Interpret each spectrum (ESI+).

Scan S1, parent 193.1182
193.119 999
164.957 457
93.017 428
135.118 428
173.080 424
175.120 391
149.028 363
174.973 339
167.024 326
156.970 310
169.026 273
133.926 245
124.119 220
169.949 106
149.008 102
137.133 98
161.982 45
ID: No confident match or formula. RT = 6.8 min

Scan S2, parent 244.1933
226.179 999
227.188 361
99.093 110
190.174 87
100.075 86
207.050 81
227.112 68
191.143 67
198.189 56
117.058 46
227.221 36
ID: C13H26NO3+; most likely C13H25NO3 as [M+H]+. No structure assigned. (p = 0.94). RT = 4.1 min.
Peak assignments: 100.075 = C5H10NO+; 191.143 = C13H19O+ (2 H2O + NH3 lost); 226.179 = C13H24NO2+ (H2O lost)

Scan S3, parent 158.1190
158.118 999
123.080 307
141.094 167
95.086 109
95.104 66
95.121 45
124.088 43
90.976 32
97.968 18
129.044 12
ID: The ion is C8H16NO2+. (p = 0.99). RT = 2.8 min.
Ranked candidates for C8H15NO2 [M+H]+: tranexamic acid, NCC1CCC(C(=O)O)CC1 0.20; something else 0.80
Peak assignments: 95.086 = C7H11+ (CH5NO2 lost); 123.080 = C8H11O+ (H2O + NH3 lost); 158.118 = C8H16NO2+ (precursor)

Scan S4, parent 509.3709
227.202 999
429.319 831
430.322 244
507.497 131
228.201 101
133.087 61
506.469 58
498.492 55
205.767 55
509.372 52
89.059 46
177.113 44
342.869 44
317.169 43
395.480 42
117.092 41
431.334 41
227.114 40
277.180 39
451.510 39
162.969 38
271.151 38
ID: C26H53O9+; most likely C26H52O9 as [M+H]+. No structure assigned. (p = 0.92). RT = 6.3 min.
Ranked candidates for C26H52O9 [M+H]+: CCCCCCCCCCCC(=O)OCCOCCOCCOCCOCCOCCOCCO 0.45; something else 0.55
Peak assignments: 89.059 = C4H9O2+; 117.092 = C6H13O2+; 133.087 = C6H13O3+; 177.113 = C8H17O4+; 227.202 = C14H27O2+; 429.319 = C24H45O6+ (C2H8O3 lost); 431.334 = C24H47O6+ (C2H6O3 lost); 509.372 = C26H53O9+ (precursor)

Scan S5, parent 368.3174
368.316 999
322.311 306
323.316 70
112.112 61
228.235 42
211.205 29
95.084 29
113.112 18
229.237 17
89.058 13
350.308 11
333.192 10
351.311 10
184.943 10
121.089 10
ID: C22H42NO3+; most likely C22H41NO3 as [M+H]+. No structure assigned. (p = 0.92). RT = 6.6 min.
Ranked candidates for C22H41NO3 [M+H]+: CCCCCCCCCCCCCC(=O)NCC1CCC(C(=O)O)CC1 (in silico) 0.17; something else 0.83
Peak assignments: 112.112 = C7H14N+; 211.205 = C14H27O+; 228.235 = C14H30NO+; 322.311 = C21H40NO+ (CH2O2 lost); 368.316 = C22H42NO3+ (precursor)

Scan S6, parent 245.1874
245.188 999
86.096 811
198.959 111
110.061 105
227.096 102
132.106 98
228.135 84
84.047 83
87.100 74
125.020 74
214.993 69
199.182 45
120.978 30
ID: C12H25N2O3+; most likely C12H24N2O3 as [M+H]+. No structure assigned. Class: Carboxylic acids and derivatives. (p = 0.94). RT = 2.2 min.
Ranked candidates for C12H24N2O3 [M+H]+: Leucylleucine, CC(C)CC(N)C(=O)NC(CC(C)C)C(=O)O 0.22; H-Leu-Ile-OH, CCC(C)C(NC(=O)C(N)CC(C)C)C(=O)O 0.09; H-Ile-Leu-OH, CCC(C)C(N)C(=O)NC(CC(C)C)C(=O)O 0.04; 2-(2-aminohexanoylamino)-4-methylpentanoic acid, CCCCC(N)C(=O)NC(CC(C)C)C(=O)O 0.03; something else 0.62
Peak assignments: 86.096 = C5H12N+; 110.061 = C6H8NO+; 199.182 = C11H23N2O+ (CH2O2 lost); 245.188 = C12H25N2O3+ (precursor)

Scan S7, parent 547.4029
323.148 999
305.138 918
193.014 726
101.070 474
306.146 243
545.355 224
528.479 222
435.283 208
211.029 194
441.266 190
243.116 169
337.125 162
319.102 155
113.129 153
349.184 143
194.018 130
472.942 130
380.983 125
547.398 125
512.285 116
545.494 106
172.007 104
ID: C33H55O6+; most likely C33H54O6 as [M+H]+. No structure assigned. Class: Benzene and substituted derivatives. (p = 0.91). RT = 9.7 min.
Ranked candidates for C33H54O6 [M+H]+: Tris(2-ethylhexyl)trimellitate, CCCCC(CC)COC(=O)c1ccc(C(=O)OCC(CC)CCCC)c(C(=O)OCC(CC)CCCC)c1 0.21; trioctyl benzene-1,2,4-tricarboxylate, CCCCCCCCOC(=O)c1ccc(C(=O)OCCCCCCCC)c(C(=O)OCCCCCCCC)c1 0.17; tris(2-methylheptyl) benzene-1,2,4-tricarboxylate, CCCCCC(C)COC(=O)c1ccc(C(=O)OCC(C)CCCCC)c(C(=O)OCC(C)CCCCC)c1 0.09; CCCCCC(C)COC(=O)c1ccc(C(=O)OCCC(C)CCCC)c(C(=O)OCCCCC(C)CC)c1 0.04; something else 0.49
Peak assignments: 193.014 = C9H5O5+; 243.116 = C19H15+; 305.138 = C17H21O5+; 323.148 = C17H23O6+; 547.398 = C33H55O6+ (precursor)

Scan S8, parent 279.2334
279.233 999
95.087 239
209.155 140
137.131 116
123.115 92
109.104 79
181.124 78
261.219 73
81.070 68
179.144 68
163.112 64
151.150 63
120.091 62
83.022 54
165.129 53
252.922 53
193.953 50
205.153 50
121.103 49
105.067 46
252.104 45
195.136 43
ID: The ion is C18H31O2+. (p = 0.98). RT = 5.9 min.
Peak assignments: 81.070 = C6H9+; 95.087 = C7H11+; 121.103 = C9H13+; 123.115 = C9H15+; 137.131 = C10H17+; 151.150 = C11H19+; 163.112 = C11H15O+; 165.129 = C11H17O+; 179.144 = C12H19O+; 181.124 = C11H17O2+ (C7H14 lost); 195.136 = C12H19O2+ (C6H12 lost); 209.155 = C13H21O2+ (C5H10 lost); 261.219 = C18H29O+ (H2O lost); 279.233 = C18H31O2+ (precursor)

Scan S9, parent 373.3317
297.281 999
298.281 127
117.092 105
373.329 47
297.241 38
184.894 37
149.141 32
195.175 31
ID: C22H45O4+; most likely C22H44O4 as [M+H]+. No structure assigned. Class: Fatty Acyls. (p = 0.98). RT = 8.2 min.
Ranked candidates for C22H44O4 [M+H]+: 2-(2-hydroxypropoxy)propyl hexadecanoate, CCCCCCCCCCCCCCCC(=O)OCC(C)OCC(C)O 0.30; CCCCCCCCCCCCCCCC(=O)OCCCOCCCO (in silico) 0.03; something else 0.67
Peak assignments: 117.092 = C6H13O2+; 297.281 = C19H37O2+ (C3H8O2 lost); 373.329 = C22H45O4+ (precursor)

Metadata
Source: Homo sapiens
Mass spectrometer: maXis
Study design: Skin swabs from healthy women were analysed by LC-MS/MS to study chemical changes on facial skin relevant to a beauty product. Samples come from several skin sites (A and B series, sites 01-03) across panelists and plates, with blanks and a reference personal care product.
Clinical group: healthy
Method: C18 reverse phase, ESI positive, maXis
Extract: ethanol-water 1:1
Material: facial skin swab
Study: Shiseido skin samples
Accession: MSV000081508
